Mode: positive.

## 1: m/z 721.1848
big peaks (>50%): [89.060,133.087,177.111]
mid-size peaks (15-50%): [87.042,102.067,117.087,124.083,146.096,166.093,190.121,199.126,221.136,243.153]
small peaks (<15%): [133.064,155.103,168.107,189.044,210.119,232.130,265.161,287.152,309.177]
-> Unknown. Observed at 250 s.

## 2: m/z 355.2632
big peaks (>50%): [355.264 [C24H35O2+ precursor]]
small peaks (<15%): [91.056 [C7H7+],105.070 [C8H9+],119.082,121.105,131.088,133.101 [C10H13+],135.113,145.101 [C11H13+],147.120,159.118 [C12H15+],161.135,173.134 [C13H17+],199.148 [C15H19+],207.135,213.156,215.180 [C16H23+],221.157,229.157 [C16H21O+],245.153 [C16H21O2+],247.170 [C16H23O2+],337.260]
-> Composition C24H35O2+; not identified further. Estimated probability 0.98. Observed at 251 s.

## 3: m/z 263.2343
big peaks (>50%): [263.233 [C16H32NaO+ precursor]]
mid-size peaks (15-50%): [81.069,95.085 [C7H11+],245.223]
small peaks (<15%): [83.085 [C6H11+],93.070,109.100,119.087,121.102,123.115,133.101,135.118,137.131,147.114,149.133,161.131,163.148,165.161,175.147,177.161,179.181 [C13H23+ (C3H9NaO lost)],246.226]
-> Composition C16H32NaO+; not identified further. Estimated probability 1.00. Observed at 357 s.

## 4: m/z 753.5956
big peaks (>50%): [359.292 [C24H39O2+]]
mid-size peaks (15-50%): [360.294]
small peaks (<15%): [121.100,135.115,149.132 [C11H17+],163.147,169.121,177.163,181.121,189.164,191.178,195.136,209.153,223.167,245.224,249.183 [C16H25O2+],263.198,323.272,341.281 [C24H37O+],342.281,361.299,735.586]
-> Composition C48H81O6+; not identified further. Class: Steroids and steroid derivatives. Estimated probability 1.00. Observed at 369 s.

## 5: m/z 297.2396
big peaks (>50%): [279.230 [C18H31O2+ (H2O lost)]]
mid-size peaks (15-50%): [139.110 [C9H15O+],280.235]
small peaks (<15%): [81.068 [C6H9+],83.051 [C5H7O+],93.070 [C7H9+],95.085 [C7H11+],107.085 [C8H11+],109.097,121.101 [C9H13+],123.115,135.117 [C10H15+],137.133,140.114,149.132 [C11H17+],167.142 [C11H19O+],181.120,233.226 [C17H29+ (CH2O2 + H2O lost)],243.210 [C18H27+ (3 H2O lost)],251.236 [C17H31O+ (CH2O2 lost)],261.218,262.223]
-> Ion C18H33O3+, likely [M+H]+ of C18H32O3; structure open. Estimated probability 0.88. Observed at 372 s.

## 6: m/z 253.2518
big peaks (>50%): [141.127 [C9H17O+],253.252 [C17H33O+ precursor]]
mid-size peaks (15-50%): [123.116 [C9H15+],235.243 [C17H31+ (H2O lost)]]
small peaks (<15%): [81.070 [C6H9+],83.083,95.085 [C7H11+],97.100,98.105,109.101 [C8H13+],111.116 [C8H15+],124.120,125.132 [C9H17+],137.132 [C10H17+],139.149,141.094,142.130,165.162,169.159 [C11H21O+ (C6H12 lost)],179.164,236.239,237.249]
-> Composition C17H33O+; not identified further. Estimated probability 1.00. Observed at 390 s.

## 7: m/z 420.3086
big peaks (>50%): [136.074 [C8H10NO+],182.081 [C9H12NO3+]]
mid-size peaks (15-50%): [119.048 [C8H7O+],165.055 [C9H9O3+]]
small peaks (<15%): [95.081,110.069,123.043 [C7H7O2+],129.095,144.105,147.043 [C9H7O2+],148.071,155.011,166.061,183.081 [C13H11O+],191.176,278.967,301.129,358.236,378.783,399.298,408.676,420.307 [C25H42NO4+ precursor]]
-> Tentative: Tyr-C16:0 (C25H41NO4, [M+H]+), CCCCCCCCCCCCCCCC(=O)NC(Cc1ccc(O)cc1)C(=O)O, or a close isomer. Branching and double-bond position are not determined by this spectrum. Belongs to Carboxylic acids and derivatives. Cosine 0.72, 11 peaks. Observed at 402 s.

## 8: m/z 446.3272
big peaks (>50%): [136.075 [C8H10NO+],182.082 [C9H12NO3+]]
mid-size peaks (15-50%): [446.326 [C27H44NO4+ precursor]]
small peaks (<15%): [90.979,105.068,137.079,148.089,165.055 [C9H9O3+],166.063,182.212,183.079 [C13H11O+],284.103,324.862,331.237,384.673,388.181,393.215,400.318 [C26H42NO2+ (CH2O2 lost)],404.160,443.310,444.343,444.375]
-> Composition C27H44NO4+; not identified further. Class: Carboxylic acids and derivatives. Estimated probability 0.99. Observed at 414 s.

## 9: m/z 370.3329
big peaks (>50%): [132.101 [C6H14NO2+]]
mid-size peaks (15-50%): [370.329 [C22H44NO3+ precursor]]
small peaks (<15%): [86.080,86.097 [C5H12N+],87.105,95.086 [C7H11+],121.100 [C9H13+],122.030,131.086 [C10H11+],133.084,133.109,135.080 [C9H11O+],147.068,203.193,214.060,222.083,238.114,313.245,329.929,331.270,349.055,368.284]
-> Composition C22H44NO3+; not identified further. Estimated probability 0.96. Observed at 446 s.

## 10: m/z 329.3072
big peaks (>50%): [311.297 [C20H39O2+ (H2O lost)]]
mid-size peaks (15-50%): [135.119,247.244 [C18H31+ (C2H10O3 lost)],265.253 [C18H33O+ (C2H8O2 lost)],312.301]
small peaks (<15%): [81.070 [C6H9+],83.087 [C6H11+],95.085 [C7H11+],97.068,97.102 [C7H13+],107.086 [C8H11+],109.101 [C8H13+],121.101 [C9H13+],139.113 [C9H15O+],149.134,151.149 [C11H19+],163.149 [C12H19+],167.145 [C11H19O+],177.164 [C13H21+],227.206,248.246,266.261]
-> Ion C20H41O3+, likely [M+H]+ of C20H40O3; structure open. Class: Fatty Acyls. Estimated probability 0.99. Observed at 449 s.
Chance of each structure for C20H40O3 [M+H]+: 9% ethyl 12-hydroxyoctadecanoate, CCCCCCC(O)CCCCCCCCCCC(=O)OCC; 7% ethyl 10-hydroxyoctadecanoate, CCCCCCCCC(O)CCCCCCCCC(=O)OCC; 6% ethyl 9-hydroxyoctadecanoate, CCCCCCCCCC(O)CCCCCCCC(=O)OCC; 78% other

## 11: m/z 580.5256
big peaks (>50%): [264.270 [C18H34N+],562.520 [C36H68NO3+ (H2O lost)]]
mid-size peaks (15-50%): [252.271 [C17H34N+],265.272,282.277,563.515]
small peaks (<15%): [109.100 [C8H13+],117.092 [C6H13O2+],121.105,135.118 [C10H15+],168.945,175.136,244.163,266.279,279.231 [C18H31O2+],281.241,283.284,313.207,544.474,544.506 [C36H66NO2+ (2 H2O lost)],564.526,578.655]
-> Ion C36H70NO4+, likely [M+H]+ of C36H69NO4; structure open. Class: Sphingolipids. Estimated probability 0.93. Observed at 525 s.

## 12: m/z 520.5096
big peaks (>50%): [264.272]
mid-size peaks (15-50%): [265.276,520.510 [C34H66NO2+ precursor]]
small peaks (<15%): [104.109,135.117 [C10H15+],190.901,252.254,256.260,264.217,270.320,280.267 [C18H34NO+],282.277,447.301,471.809,476.466,490.513,502.497 [C34H64NO+ (H2O lost)],503.253,507.420,517.363,518.382,518.454]
-> Cer 18:1;O2/16:0, C34H67NO3, [M+H-H2O]+; ceramide by its class-specific fragments. Observed at 533 s.

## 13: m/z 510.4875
big peaks (>50%): [264.269 [C18H34N+],492.480 [C32H62NO2+ (H2O lost)]]
mid-size peaks (15-50%): [236.238 [C16H30N+],474.470 [C32H60NO+ (2 H2O lost)],493.480]
small peaks (<15%): [80.948,90.978,158.962,224.235,237.236,252.271 [C17H34N+],263.151,264.229,265.273,282.282 [C18H36NO+],283.284,311.158,462.483,474.420,475.470,494.486,507.336]
-> Head-group and chain ions give ceramide: Cer 18:1;O2/14:0, C32H63NO3, [M+H]+. Observed at 550 s.

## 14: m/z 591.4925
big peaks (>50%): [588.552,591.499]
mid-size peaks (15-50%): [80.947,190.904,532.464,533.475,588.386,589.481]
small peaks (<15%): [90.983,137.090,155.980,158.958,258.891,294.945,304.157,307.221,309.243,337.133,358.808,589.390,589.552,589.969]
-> No confident match or formula. Observed at 551 s.

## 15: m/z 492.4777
big peaks (>50%): [264.269 [C18H34N+],492.480 [C32H62NO2+ precursor]]
mid-size peaks (15-50%): [236.238 [C16H30N+],265.272,282.281 [C18H36NO+]]
small peaks (<15%): [79.052,96.079,158.964,187.044,195.962,224.242,237.236,252.267 [C17H34N+],254.249 [C16H32NO+],264.219,266.274,282.243,283.284,427.190,462.471,474.464 [C32H60NO+ (H2O lost)],475.476]
-> Composition C32H62NO2+; not identified further. Class: Sphingolipids. Estimated probability 1.00. Observed at 552 s.

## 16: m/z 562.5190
big peaks (>50%): [262.252 [C18H32N+],264.269 [C18H34N+],544.508 [C36H66NO2+ (H2O lost)]]
mid-size peaks (15-50%): [90.978,226.950,252.266,253.273,282.276,283.284,310.308 [C20H40NO+],527.505,545.508,559.377,559.487,559.518,560.367,560.393,560.520]
small peaks (<15%): [158.964,399.219,494.999,517.421]
-> [M+H]+ of Cer 36:3;O2, C36H67NO3 (rule-based lipid annotation). Observed at 559 s.

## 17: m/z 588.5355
big peaks (>50%): [264.270 [C18H34N+],570.526 [C38H68NO2+ (H2O lost)]]
mid-size peaks (15-50%): [265.273,282.279 [C18H36NO+],571.529]
small peaks (<15%): [135.980,184.889,226.948,247.238,252.267 [C17H34N+],253.069,264.210,283.287,343.165,540.509,552.512 [C38H66NO+ (2 H2O lost)],553.418,553.446,553.517,570.444,572.535,572.578]
-> Ion C38H70NO3+, likely [M+H]+ of C38H69NO3; structure open. Estimated probability 0.97. Observed at 578 s.

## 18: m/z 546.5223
big peaks (>50%): [264.269 [C18H34N+],546.523 [C36H68NO2+ precursor]]
mid-size peaks (15-50%): [298.343]
small peaks (<15%): [79.053 [C6H7+],124.087,133.070,156.944,246.170,252.268 [C17H34N+],264.229,265.271,270.180,273.192,278.141,283.280,287.965,296.337,298.095,481.353,528.500,543.534,543.818]
-> Composition C36H68NO2+; not identified further. Class: Sphingolipids. Estimated probability 0.96. Observed at 590 s.

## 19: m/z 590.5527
big peaks (>50%): [264.269 [C18H34N+],572.539 [C38H70NO2+ (H2O lost)],587.551]
mid-size peaks (15-50%): [282.281 [C18H36NO+],555.429,573.541,588.564]
small peaks (<15%): [80.950,90.976,195.971,265.276,273.185 [C18H25O2+],316.098,420.883,492.981,554.536,556.432,572.497,573.520 [C38H69O3+ (NH3 lost)],574.551,587.483,588.895]
-> Level 3: Cer 18:1;O2/20:2 | C38H71NO3 | [M+H]+. Double-bond positions are not determined. Observed at 597 s.

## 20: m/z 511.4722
big peaks (>50%): [265.253 [C18H33O+]]
mid-size peaks (15-50%): [121.101 [C9H13+],211.205 [C14H27O+],229.214,247.237,283.265 [C18H35O2+]]
small peaks (<15%): [83.087 [C6H11+],85.103 [C6H13+],97.102 [C7H13+],123.117 [C9H15+],125.091,129.092 [C7H13O2+],139.115,140.113,149.132 [C11H17+],151.148 [C11H19+],153.131,237.224 [C16H29O+],239.239 [C16H31O+],266.259,284.281,475.452 [C32H59O2+ (2 H2O lost)]]
-> Composition C32H63O4+; not identified further. Class: Fatty Acyls. Estimated probability 0.99. Observed at 600 s.

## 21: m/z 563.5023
big peaks (>50%): [97.102 [C7H13+],245.228 [C18H29+],263.236 [C18H31O+],561.328]
mid-size peaks (15-50%): [83.090,95.085 [C7H11+],111.116 [C8H15+],125.132 [C9H17+],135.116 [C10H15+],139.147 [C10H19+],153.166,179.156,197.152 [C12H21O2+],264.243,265.255 [C18H33O+],281.250 [C18H33O2+],283.264 [C18H35O2+],545.493 [C36H65O3+ (H2O lost)],560.395,560.484,560.534,561.383]
-> Composition C36H67O4+; not identified further. Class: Fatty Acyls. Estimated probability 0.99. Observed at 604 s.

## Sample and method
Organism: Homo sapiens
Acquired on: impact
Sample metadata: extract: ethanol-water (9:1); clinical group: healthy; method: C18 reverse phase, ESI positive, Maxis Impact HD; material: feces; time: day 18
Data set: Malawi Legume Study
